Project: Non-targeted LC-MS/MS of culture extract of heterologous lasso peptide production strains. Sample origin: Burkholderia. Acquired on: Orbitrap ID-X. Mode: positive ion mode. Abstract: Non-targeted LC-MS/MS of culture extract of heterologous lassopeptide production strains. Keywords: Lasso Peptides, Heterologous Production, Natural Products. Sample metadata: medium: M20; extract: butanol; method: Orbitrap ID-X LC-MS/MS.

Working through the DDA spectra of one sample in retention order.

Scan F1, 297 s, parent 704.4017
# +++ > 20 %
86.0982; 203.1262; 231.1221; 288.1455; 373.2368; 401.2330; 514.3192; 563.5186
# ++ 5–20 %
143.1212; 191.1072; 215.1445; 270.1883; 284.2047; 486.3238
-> No annotation.

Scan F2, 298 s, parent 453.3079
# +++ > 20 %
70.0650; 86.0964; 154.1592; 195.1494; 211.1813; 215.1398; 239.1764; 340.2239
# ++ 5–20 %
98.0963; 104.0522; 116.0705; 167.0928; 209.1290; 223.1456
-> Ion C23H41N4O5+, likely [M+H]+ of C23H40N4O5; structure open.
Peak assignments: 70.0650 = C4H8N+; 86.0964 = C5H12N+; 98.0963 = C6H12N+; 116.0705 = C5H10NO2+; 154.1592 = C10H20N+; 167.0928 = C7H11N4O+; 195.1494 = C11H19N2O+; 209.1290 = C11H17N2O2+; 211.1813 = C12H23N2O+; 215.1398 = C10H19N2O3+; 239.1764 = C13H23N2O2+; 340.2239 = C17H30N3O4+

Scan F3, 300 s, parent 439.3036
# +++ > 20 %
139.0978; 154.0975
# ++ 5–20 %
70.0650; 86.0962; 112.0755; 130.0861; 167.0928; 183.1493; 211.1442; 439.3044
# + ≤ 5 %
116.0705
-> Composition C21H39N6O4+; not identified further. Another ion of the same compound would help confirm this.
Peak assignments: 70.0650 = C4H8N+; 86.0962 = C5H12N+; 112.0755 = C6H10NO+; 116.0705 = C5H10NO2+; 130.0861 = C6H12NO2+; 139.0978 = C6H11N4+; 154.0975 = C7H12N3O+; 167.0928 = C7H11N4O+; 183.1493 = C10H19N2O+; 211.1442 = C11H19N2O2+; 439.3044 = C21H39N6O4+ (precursor)

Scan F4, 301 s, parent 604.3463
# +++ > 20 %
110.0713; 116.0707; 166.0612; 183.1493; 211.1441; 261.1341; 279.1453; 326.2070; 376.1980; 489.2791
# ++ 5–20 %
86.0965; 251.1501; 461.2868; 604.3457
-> Ion C29H46N7O7+, likely [M+H]+ of C29H45N7O7; structure open. Class: Polypeptides.
Peak assignments: 86.0965 = C5H12N+; 110.0713 = C5H8N3+; 116.0707 = C5H10NO2+; 166.0612 = C7H8N3O2+; 183.1493 = C10H19N2O+; 211.1441 = C11H19N2O2+; 251.1501 = C12H19N4O2+; 279.1453 = C13H19N4O3+; 326.2070 = C16H28N3O4+; 376.1980 = C18H26N5O4+; 461.2868 = C23H37N6O4+; 604.3457 = C29H46N7O7+ (precursor)

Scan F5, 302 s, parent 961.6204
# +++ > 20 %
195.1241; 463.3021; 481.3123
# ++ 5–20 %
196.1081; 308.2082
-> Unassigned.

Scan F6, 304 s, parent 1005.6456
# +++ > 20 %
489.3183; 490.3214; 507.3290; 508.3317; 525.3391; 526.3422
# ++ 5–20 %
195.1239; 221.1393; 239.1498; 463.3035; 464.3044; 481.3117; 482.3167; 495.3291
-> No confident match or formula.

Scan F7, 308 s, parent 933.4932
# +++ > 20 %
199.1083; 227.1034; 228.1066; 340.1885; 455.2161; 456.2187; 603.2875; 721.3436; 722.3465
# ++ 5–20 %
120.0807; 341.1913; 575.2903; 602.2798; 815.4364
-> Not annotated.

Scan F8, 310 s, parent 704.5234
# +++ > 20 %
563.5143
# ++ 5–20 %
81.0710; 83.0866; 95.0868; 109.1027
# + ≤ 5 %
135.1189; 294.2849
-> Composition C38H75NO8P+; not identified further. Class: Glycerophospholipids.
Peak assignments: 563.5143 = C33H72O4P+
